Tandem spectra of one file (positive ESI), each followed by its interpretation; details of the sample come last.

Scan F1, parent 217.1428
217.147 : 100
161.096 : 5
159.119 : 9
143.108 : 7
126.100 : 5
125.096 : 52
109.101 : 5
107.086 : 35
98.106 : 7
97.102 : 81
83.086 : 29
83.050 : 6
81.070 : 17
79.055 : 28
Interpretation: Level 3: related to the [M+H]+ ion of Azelaic acid, O=C(O)CCCCCCCC(=O)O, with +C2H4 (+28.0313 Da). (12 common, 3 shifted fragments) So [M+H]+ of C11H20O4. The scaffold is a hypothesis. RT 228 s.
Peak formulas, by exact mass: 125.096 = C8H13O+ | 109.101 = C8H13+ | 107.086 = C8H11+ | 97.102 = C7H13+ | 83.086 = C6H11+ | 83.050 = C5H7O+ | 81.070 = C6H9+ | 79.055 = C6H7+

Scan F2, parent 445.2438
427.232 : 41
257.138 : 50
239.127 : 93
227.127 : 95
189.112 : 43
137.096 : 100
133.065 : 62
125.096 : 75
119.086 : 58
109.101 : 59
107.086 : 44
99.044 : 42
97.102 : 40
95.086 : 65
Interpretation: Composition C22H37O9+; not identified further. RT 248 s.
Peak formulas, by exact mass: 427.232 = C22H35O8+ | 257.138 = C13H21O5+ | 239.127 = C13H19O4+ | 227.127 = C12H19O4+ | 189.112 = C9H17O4+ | 137.096 = C9H13O+ | 133.065 = C9H9O+ | 125.096 = C8H13O+ | 119.086 = C9H11+ | 109.101 = C8H13+ | 107.086 = C8H11+ | 99.044 = C5H7O2+ | 97.102 = C7H13+ | 95.086 = C7H11+

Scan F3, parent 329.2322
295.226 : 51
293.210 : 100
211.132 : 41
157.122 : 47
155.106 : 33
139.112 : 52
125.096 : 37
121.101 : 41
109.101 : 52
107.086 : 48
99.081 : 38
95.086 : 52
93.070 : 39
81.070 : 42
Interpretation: Ion C18H33O5+, likely [M+H]+ of C18H32O5; structure open. RT 248 s.
Peak formulas, by exact mass: 293.210 = C18H29O3+ | 211.132 = C12H19O3+ | 157.122 = C9H17O2+ | 155.106 = C9H15O2+ | 139.112 = C9H15O+ | 125.096 = C8H13O+ | 121.101 = C9H13+ | 109.101 = C8H13+ | 107.086 = C8H11+ | 99.081 = C6H11O+ | 95.086 = C7H11+ | 93.070 = C7H9+ | 81.070 = C6H9+

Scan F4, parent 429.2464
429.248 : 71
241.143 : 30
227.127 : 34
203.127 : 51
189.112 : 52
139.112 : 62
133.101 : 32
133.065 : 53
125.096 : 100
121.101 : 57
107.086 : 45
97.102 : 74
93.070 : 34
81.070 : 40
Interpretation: Composition C22H37O8+; not identified further. RT 252 s.
Peak formulas, by exact mass: 429.248 = precursor | 241.143 = C13H21O4+ | 227.127 = C12H19O4+ | 203.127 = C10H19O4+ | 189.112 = C9H17O4+ | 139.112 = C9H15O+ | 133.101 = C10H13+ | 133.065 = C9H9O+ | 125.096 = C8H13O+ | 121.101 = C9H13+ | 107.086 = C8H11+ | 97.102 = C7H13+ | 93.070 = C7H9+ | 81.070 = C6H9+

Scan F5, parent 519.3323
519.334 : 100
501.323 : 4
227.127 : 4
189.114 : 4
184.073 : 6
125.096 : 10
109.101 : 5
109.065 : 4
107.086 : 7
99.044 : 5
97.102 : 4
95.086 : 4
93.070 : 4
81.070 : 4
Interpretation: Formula C30H46O7 ([M+H]+), rings plus double bonds: 8. No structure assigned. RT 263 s.
Peak formulas, by exact mass: 519.334 = precursor | 501.323 = C30H45O6+ | 227.127 = C12H19O4+ | 184.073 = C9H12O4+• | 125.096 = C8H13O+ | 109.101 = C8H13+ | 109.065 = C7H9O+ | 107.086 = C8H11+ | 99.044 = C5H7O2+ | 97.102 = C7H13+ | 95.086 = C7H11+ | 93.070 = C7H9+ | 81.070 = C6H9+

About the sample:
Listed for the study as a whole: Homo sapiens, environmental samples
Mass spectrometer: Orbitrap (Q-Exactive)
Preparation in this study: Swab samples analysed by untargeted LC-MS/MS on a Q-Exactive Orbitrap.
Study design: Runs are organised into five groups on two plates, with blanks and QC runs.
Sample: material: swab
